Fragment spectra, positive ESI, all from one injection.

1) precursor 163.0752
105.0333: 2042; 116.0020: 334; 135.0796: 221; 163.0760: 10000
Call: C10H11O2+; most likely C10H10O2 as [M+H]+. No structure assigned. Observed at 242 s.
Peak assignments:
  163.0760 = precursor
  135.0796 = C9H11O+ (CO lost)
  105.0333 = C7H5O+ (C3H6O lost)
Possible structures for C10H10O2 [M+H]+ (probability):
  0.37 5-ethoxy-2-benzofuran, CCOc1ccc2cocc2c1
  0.16 3-methyl-2,4-benzodioxepine, CC1OC=c2ccccc2=CO1
  0.10 Benzoylacetone, CC(=O)CC(=O)c1ccccc1
  0.09 Allyl benzoate, C=CCOC(=O)c1ccccc1
  0.28 other

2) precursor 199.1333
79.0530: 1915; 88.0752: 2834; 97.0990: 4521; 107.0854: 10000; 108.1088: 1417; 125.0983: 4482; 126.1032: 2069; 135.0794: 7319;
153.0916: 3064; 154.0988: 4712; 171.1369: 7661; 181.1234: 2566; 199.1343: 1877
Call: Ion formula C11H19O3+; adduct and structure open. Observed at 259 s.
Peak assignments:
  199.1343 = precursor
  181.1234 = C11H17O2+ (H2O lost)
  171.1369 = C10H19O2+ (CO lost)
  153.0916 = C9H13O2+ (C2H6O lost)
  135.0794 = C9H11O+ (C2H8O2 lost)
  107.0854 = C8H11+ (C3H8O3 lost)
  79.0530 = C6H7+

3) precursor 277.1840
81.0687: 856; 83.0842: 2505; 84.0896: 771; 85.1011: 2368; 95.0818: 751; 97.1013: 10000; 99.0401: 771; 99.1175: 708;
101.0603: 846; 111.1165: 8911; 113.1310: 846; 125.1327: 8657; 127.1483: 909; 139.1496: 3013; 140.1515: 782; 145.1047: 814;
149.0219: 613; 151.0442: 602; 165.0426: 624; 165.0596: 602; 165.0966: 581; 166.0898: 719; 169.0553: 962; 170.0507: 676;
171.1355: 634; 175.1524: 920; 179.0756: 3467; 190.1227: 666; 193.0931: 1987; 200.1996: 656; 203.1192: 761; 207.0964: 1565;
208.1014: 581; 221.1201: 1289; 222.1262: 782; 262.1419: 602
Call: Ion formula C14H29O3S+; adduct and structure open. Observed at 286 s.
Peak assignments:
  221.1201 = C10H21O3S+ (C4H8 lost)
  175.1524 = C10H23S+
  145.1047 = C8H17S+
  127.1483 = C9H19+
  125.1327 = C9H17+
  113.1310 = C8H17+
  111.1165 = C8H15+
  101.0603 = C5H9O2+
  99.1175 = C7H15+
  97.1013 = C7H13+
  85.1011 = C6H13+
  83.0842 = C6H11+
  81.0687 = C6H9+

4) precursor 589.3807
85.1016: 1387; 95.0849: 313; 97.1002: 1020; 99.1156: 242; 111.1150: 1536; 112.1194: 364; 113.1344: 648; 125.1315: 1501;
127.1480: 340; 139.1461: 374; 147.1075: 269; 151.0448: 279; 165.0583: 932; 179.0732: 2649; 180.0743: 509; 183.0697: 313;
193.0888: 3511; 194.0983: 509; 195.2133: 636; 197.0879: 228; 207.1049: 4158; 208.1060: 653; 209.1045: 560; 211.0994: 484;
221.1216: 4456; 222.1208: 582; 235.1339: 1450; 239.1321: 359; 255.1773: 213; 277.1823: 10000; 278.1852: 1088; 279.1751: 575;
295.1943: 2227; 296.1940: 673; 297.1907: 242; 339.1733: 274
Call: Ion formula C28H61O8S2+; adduct and structure open. Observed at 286 s.
Peak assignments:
  295.1943 = C14H31O4S+
  277.1823 = C14H29O3S+
  235.1339 = C14H19O3+
  221.1216 = C10H21O3S+
  211.0994 = C8H19O4S+
  207.1049 = C9H19O3S+
  193.0888 = C8H17O3S+
  179.0732 = C7H15O3S+
  165.0583 = C6H13O3S+
  125.1315 = C9H17+
  97.1002 = C7H13+
  85.1016 = C6H13+

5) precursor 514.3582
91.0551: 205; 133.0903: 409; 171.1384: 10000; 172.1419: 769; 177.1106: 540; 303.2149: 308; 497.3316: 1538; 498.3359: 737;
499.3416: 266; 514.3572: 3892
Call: C24H52NO10+; most likely C24H48O10 as [M+NH4]+. No structure assigned. Likely class: Fatty Acyls. Observed at 299 s.
Peak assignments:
  514.3572 = precursor
  497.3316 = C24H49O10+ (NH3 lost)
  177.1106 = C8H17O4+
  171.1384 = C10H19O2+
Possible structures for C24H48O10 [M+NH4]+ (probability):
  0.42 CCCCCCCC(=O)OCCOCCOCCOCCOCCOCCOCCOCCO
  0.23 CCCCC(CC)C(=O)OCCOCCOCCOCCOCCOCCOCCOCCO
  0.35 other

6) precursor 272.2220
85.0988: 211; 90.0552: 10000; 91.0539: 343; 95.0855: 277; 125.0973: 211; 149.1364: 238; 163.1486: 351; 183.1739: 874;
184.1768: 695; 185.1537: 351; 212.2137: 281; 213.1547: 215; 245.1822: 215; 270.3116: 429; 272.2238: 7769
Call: Ion formula C15H30NO3+; adduct and structure open. Likely class: Carboxylic acids and derivatives. Observed at 346 s.
Peak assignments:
  272.2238 = precursor
  183.1739 = C12H23O+ (C3H7NO2 lost)
  90.0552 = C3H8NO2+
Possible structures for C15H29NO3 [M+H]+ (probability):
  0.13 N-Dodecanoyl-N-methylglycine, CCCCCCCCCCCC(=O)N(C)CC(=O)O
  0.03 2-(dodecanoylamino)propanoic acid, CCCCCCCCCCCC(=O)NC(C)C(=O)O
  0.84 other

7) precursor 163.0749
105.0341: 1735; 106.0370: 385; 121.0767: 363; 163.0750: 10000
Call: Ion formula C10H11O2+; adduct and structure open. Possibly formed in the source. Observed at 358 s.
Peak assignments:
  163.0750 = precursor
  105.0341 = C7H5O+ (C3H6O lost)

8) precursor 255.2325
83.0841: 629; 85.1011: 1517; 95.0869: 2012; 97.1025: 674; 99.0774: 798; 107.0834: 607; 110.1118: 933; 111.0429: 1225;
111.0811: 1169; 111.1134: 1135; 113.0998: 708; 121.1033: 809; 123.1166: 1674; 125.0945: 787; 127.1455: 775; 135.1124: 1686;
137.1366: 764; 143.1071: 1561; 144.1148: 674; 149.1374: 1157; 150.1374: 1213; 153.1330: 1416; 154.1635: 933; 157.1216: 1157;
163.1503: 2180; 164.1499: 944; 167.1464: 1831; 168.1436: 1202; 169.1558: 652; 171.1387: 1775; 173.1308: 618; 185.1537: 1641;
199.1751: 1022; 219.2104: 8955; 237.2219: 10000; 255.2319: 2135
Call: Ion formula C16H31O2+; adduct and structure open. Observed at 364 s.
Peak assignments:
  255.2319 = precursor
  237.2219 = C16H29O+ (H2O lost)
  219.2104 = C16H27+ (2 H2O lost)
  185.1537 = C11H21O2+ (C5H10 lost)
  171.1387 = C10H19O2+ (C6H12 lost)
  157.1216 = C9H17O2+ (C7H14 lost)
  143.1071 = C8H15O2+
  123.1166 = C9H15+
  111.0811 = C7H11O+
  85.1011 = C6H13+
  83.0841 = C6H11+

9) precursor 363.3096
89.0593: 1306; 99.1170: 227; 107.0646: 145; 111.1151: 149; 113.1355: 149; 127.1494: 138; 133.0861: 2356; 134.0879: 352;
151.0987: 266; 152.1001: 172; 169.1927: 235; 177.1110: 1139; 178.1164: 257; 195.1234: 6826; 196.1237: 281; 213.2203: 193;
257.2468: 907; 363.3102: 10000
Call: Level 3: C20H42O5 | [M+H]+ | 3,6,9,12-Tetraoxatetracosan-1-ol or isomer | CCCCCCCCCCCCOCCOCCOCCOCCO The spectrum does not place double bonds or branches. Observed at 401 s.
Peak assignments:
  363.3102 = precursor
  257.2468 = C16H33O2+
  213.2203 = C14H29O+
  195.1234 = C8H19O5+

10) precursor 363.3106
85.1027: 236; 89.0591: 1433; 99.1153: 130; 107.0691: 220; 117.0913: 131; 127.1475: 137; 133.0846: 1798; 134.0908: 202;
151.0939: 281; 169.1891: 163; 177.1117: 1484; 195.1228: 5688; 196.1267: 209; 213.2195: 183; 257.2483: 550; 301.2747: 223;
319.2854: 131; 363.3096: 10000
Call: Formula C20H42O5, ion [M+H]+. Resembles 3,6,9,12-Tetraoxatetracosan-1-ol (CCCCCCCCCCCCOCCOCCOCCOCCO) but not peak for peak; possibly an isomer. Branching and double-bond position are not determined by this spectrum. Observed at 402 s.
Peak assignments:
  363.3096 = precursor
  301.2747 = C18H37O3+ (C2H6O2 lost)
  257.2483 = C16H33O2+
  213.2195 = C14H29O+
  195.1228 = C8H19O5+

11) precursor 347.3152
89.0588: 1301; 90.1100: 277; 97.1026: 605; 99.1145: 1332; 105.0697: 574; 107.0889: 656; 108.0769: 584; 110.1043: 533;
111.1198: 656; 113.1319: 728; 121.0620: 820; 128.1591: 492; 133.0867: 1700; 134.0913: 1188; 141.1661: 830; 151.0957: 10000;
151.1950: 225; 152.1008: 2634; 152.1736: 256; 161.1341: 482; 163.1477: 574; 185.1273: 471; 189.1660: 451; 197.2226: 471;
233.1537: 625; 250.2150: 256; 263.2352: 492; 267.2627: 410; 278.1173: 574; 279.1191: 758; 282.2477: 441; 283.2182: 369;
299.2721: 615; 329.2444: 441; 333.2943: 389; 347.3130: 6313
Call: C20H43O4+; most likely C20H42O4 as [M+H]+. No structure assigned. Likely class: Organooxygen compounds. Observed at 404 s.
Peak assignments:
  347.3130 = precursor
  263.2352 = C18H31O+ (C2H12O3 lost)
  163.1477 = C12H19+
  151.0957 = C6H15O4+
  113.1319 = C8H17+
  105.0697 = C8H9+
Possible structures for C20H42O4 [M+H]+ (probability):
  0.44 2-[2-(2-tetradecoxyethoxy)ethoxy]ethanol, CCCCCCCCCCCCCCOCCOCCOCCO
  0.03 2-[2-(2-tetradecan-2-yloxyethoxy)ethoxy]ethanol, CCCCCCCCCCCCC(C)OCCOCCOCCO
  0.03 2-[2-(2-tetradecan-5-yloxyethoxy)ethoxy]ethanol, CCCCCCCCCC(CCCC)OCCOCCOCCO
  0.03 1-[2-[2-(2-heptoxyethoxy)ethoxy]ethoxy]heptane, CCCCCCCOCCOCCOCCOCCCCCCC
  0.47 other

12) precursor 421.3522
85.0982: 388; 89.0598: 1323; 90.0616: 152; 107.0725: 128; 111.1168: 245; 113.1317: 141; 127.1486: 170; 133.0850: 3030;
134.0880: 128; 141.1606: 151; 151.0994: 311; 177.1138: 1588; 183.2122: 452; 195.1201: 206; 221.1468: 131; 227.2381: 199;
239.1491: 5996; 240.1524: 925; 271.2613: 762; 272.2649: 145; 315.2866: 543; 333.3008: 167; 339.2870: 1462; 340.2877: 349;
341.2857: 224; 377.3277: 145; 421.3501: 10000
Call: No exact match. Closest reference: Laureth-5, CCCCCCCCCCCCOCCOCCOCCOCCOCCO ([M+H]+ 407.3367), shifted by +14.0157 (+CH2). 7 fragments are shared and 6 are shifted. Ion C23H49O6+, neutral C23H48O6. The link is tentative. Observed at 423 s.
Peak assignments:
  421.3501 = precursor
  239.1491 = C10H23O6+
  127.1486 = C9H19+
  113.1317 = C8H17+
  111.1168 = C8H15+

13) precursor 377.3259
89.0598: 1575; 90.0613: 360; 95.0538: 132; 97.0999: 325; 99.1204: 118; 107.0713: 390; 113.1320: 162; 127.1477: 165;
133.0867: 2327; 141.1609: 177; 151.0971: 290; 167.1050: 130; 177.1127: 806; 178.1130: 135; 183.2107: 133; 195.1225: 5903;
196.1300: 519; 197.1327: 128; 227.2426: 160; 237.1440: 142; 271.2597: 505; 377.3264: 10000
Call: C21H45O5+; most likely C21H44O5 as [M+H]+. No structure assigned. Likely class: Organooxygen compounds. Observed at 425 s.
Peak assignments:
  377.3264 = precursor
  195.1225 = C8H19O5+
  151.0971 = C6H15O4+
  107.0713 = C4H11O3+
  97.0999 = C7H13+
Possible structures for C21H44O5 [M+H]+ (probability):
  0.43 2-[2-[2-(2-tridecoxyethoxy)ethoxy]ethoxy]ethanol, CCCCCCCCCCCCCOCCOCCOCCOCCO
  0.05 2-[2-[2-[2-(11-methyldodecoxy)ethoxy]ethoxy]ethoxy]ethanol, CC(C)CCCCCCCCCCOCCOCCOCCOCCO
  0.52 other

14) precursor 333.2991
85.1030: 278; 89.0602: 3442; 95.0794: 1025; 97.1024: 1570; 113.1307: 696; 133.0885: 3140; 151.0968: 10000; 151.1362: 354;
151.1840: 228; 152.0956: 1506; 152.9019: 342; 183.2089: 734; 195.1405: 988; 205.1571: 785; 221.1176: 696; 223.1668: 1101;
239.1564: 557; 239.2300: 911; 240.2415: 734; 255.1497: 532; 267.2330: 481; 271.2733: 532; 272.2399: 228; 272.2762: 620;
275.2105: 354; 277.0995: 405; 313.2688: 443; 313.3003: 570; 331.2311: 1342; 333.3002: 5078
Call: C19H41O4+; most likely C19H40O4 as [M+H]+. No structure assigned. Likely class: Organooxygen compounds. Observed at 426 s.
Peak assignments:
  333.3002 = precursor
  267.2330 = C17H31O2+ (C2H10O2 lost)
  183.2089 = C13H27+
  151.0968 = C6H15O4+
Possible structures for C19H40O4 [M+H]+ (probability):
  0.44 2-[2-(2-tridecoxyethoxy)ethoxy]ethanol, CCCCCCCCCCCCCOCCOCCOCCO
  0.04 2-[2-(2-tridecan-6-yloxyethoxy)ethoxy]ethanol, CCCCCCCC(CCCCC)OCCOCCOCCO
  0.04 2-[2-[2-(2-pentyloctoxy)ethoxy]ethoxy]ethanol, CCCCCCC(CCCCC)COCCOCCOCCO
  0.48 other

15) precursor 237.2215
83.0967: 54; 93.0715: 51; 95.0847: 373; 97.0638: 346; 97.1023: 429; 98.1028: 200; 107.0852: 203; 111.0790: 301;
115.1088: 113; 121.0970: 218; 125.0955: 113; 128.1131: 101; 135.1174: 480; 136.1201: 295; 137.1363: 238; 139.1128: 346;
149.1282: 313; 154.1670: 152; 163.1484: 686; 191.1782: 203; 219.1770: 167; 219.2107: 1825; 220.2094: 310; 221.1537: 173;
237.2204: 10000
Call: Ion formula C16H29O+; adduct and structure open. Possibly formed in the source. Observed at 432 s.
Peak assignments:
  237.2204 = precursor
  219.2107 = C16H27+ (H2O lost)
  191.1782 = C14H23+ (C2H6O lost)
  163.1484 = C12H19+ (C4H10O lost)
  139.1128 = C9H15O+ (C7H14 lost)
  135.1174 = C10H15+
  125.0955 = C8H13O+
  111.0790 = C7H11O+
  107.0852 = C8H11+
  97.1023 = C7H13+
  97.0638 = C6H9O+
  95.0847 = C7H11+

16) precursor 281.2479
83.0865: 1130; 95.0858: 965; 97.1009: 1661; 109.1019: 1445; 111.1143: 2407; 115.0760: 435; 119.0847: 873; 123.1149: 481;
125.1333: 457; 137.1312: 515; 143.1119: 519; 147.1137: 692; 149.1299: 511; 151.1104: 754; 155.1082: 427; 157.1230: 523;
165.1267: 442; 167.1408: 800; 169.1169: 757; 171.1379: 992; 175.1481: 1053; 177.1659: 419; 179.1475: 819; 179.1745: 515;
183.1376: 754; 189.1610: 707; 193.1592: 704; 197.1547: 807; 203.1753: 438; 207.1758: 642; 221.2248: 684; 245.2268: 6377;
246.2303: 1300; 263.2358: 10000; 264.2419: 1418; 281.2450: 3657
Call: Ion formula C18H33O2+; adduct and structure open. Likely class: Fatty Acyls. Observed at 451 s.
Peak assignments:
  281.2450 = precursor
  263.2358 = C18H31O+ (H2O lost)
  245.2268 = C18H29+ (2 H2O lost)
  221.2248 = C16H29+ (C2H4O2 lost)
  197.1547 = C12H21O2+ (C6H12 lost)
  193.1592 = C13H21O+ (C5H12O lost)
  183.1376 = C11H19O2+ (C7H14 lost)
  171.1379 = C10H19O2+
  165.1267 = C11H17O+
  157.1230 = C9H17O2+
  151.1104 = C10H15O+
  137.1312 = C10H17+
  125.1333 = C9H17+
  119.0847 = C9H11+
  115.0760 = C6H11O2+
  109.1019 = C8H13+
  97.1009 = C7H13+
  95.0858 = C7H11+
  83.0865 = C6H11+

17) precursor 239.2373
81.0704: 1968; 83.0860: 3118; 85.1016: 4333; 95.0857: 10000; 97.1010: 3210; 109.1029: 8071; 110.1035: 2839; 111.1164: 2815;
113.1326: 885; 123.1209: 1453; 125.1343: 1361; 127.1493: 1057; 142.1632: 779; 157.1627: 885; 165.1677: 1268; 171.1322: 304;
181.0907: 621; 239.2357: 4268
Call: Ion formula C16H31O+; adduct and structure open. Likely class: Fatty Acyls. Observed at 458 s.
Peak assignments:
  239.2357 = precursor
  113.1326 = C8H17+
  111.1164 = C8H15+
  97.1010 = C7H13+
  95.0857 = C7H11+
  85.1016 = C6H13+
  83.0860 = C6H11+
  81.0704 = C6H9+

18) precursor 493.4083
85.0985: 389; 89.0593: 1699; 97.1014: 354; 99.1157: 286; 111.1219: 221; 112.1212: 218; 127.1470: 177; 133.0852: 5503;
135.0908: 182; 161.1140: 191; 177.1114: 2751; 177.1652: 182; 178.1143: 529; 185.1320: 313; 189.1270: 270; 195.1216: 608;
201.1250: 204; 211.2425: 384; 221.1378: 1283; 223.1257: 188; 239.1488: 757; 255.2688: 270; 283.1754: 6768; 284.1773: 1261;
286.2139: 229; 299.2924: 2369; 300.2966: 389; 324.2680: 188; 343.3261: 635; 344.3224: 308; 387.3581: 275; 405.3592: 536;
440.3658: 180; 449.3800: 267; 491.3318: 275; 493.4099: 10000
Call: C27H57O7+; most likely C27H56O7 as [M+H]+. No structure assigned. Likely class: Organooxygen compounds. Observed at 462 s.
Peak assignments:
  493.4099 = precursor
  405.3592 = C23H49O5+ (C4H8O2 lost)
  299.2924 = C19H39O2+
  283.1754 = C12H27O7+
  239.1488 = C10H23O6+
  211.2425 = C15H31+
  195.1216 = C8H19O5+
  185.1320 = C14H17+
  99.1157 = C7H15+
  97.1014 = C7H13+
Possible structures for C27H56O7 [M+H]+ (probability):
  0.45 CCCCCCCCCCCCCCCOCCOCCOCCOCCOCCOCCO
  0.04 CC(C)CCCC(C)CCCC(C)CCOCCOCCOCCOCCOCCOCCO
  0.51 other

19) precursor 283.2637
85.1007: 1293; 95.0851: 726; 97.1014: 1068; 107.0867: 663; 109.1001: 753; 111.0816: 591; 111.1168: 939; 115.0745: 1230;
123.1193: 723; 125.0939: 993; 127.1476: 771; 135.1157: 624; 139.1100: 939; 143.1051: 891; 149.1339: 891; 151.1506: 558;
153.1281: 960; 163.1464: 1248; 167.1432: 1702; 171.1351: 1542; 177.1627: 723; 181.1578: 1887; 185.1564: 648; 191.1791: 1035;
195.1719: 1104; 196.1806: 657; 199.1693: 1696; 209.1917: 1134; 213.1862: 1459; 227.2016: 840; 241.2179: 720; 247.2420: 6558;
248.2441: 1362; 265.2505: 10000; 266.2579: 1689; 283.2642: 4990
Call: Ion formula C18H35O2+; adduct and structure open. Observed at 466 s.
Peak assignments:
  283.2642 = precursor
  265.2505 = C18H33O+ (H2O lost)
  247.2420 = C18H31+ (2 H2O lost)
  227.2016 = C14H27O2+ (C4H8 lost)
  213.1862 = C13H25O2+ (C5H10 lost)
  199.1693 = C12H23O2+ (C6H12 lost)
  181.1578 = C12H21O+
  167.1432 = C11H19O+
  153.1281 = C10H17O+
  143.1051 = C8H15O2+
  135.1157 = C10H15+
  127.1476 = C9H19+
  115.0745 = C6H11O2+
  111.1168 = C8H15+
  109.1001 = C8H13+
  107.0867 = C8H11+
  97.1014 = C7H13+
  95.0851 = C7H11+
  85.1007 = C6H13+

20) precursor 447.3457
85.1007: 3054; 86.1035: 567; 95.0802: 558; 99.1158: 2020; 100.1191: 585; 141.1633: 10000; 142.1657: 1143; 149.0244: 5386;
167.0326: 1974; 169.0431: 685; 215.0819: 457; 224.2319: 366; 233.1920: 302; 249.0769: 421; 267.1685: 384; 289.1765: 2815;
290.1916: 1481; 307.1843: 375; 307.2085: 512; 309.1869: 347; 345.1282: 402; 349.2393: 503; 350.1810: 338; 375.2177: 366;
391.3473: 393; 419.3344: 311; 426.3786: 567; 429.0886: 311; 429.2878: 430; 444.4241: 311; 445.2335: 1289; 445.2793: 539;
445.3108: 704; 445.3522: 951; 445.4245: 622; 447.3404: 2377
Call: C28H47O4+; most likely C28H46O4 as [M+H]+. No structure assigned. Likely class: Benzene and substituted derivatives. Observed at 547 s.
Peak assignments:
  349.2393 = C21H33O4+ (C7H14 lost)
  167.0326 = C8H7O4+
  149.0244 = C8H5O3+
  141.1633 = C10H21+
  99.1158 = C7H15+
  85.1007 = C6H13+

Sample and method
Organism or sample type: Homo sapiens
Instrument: maXis
Preparation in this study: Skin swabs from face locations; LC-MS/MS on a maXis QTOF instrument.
Material: facial skin swab
Time: day 14, 24 hours after use
Treatment: Colgate facial cleanser
Data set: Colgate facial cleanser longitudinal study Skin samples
Tags: Facial cleanser, skin, temporal
Accession: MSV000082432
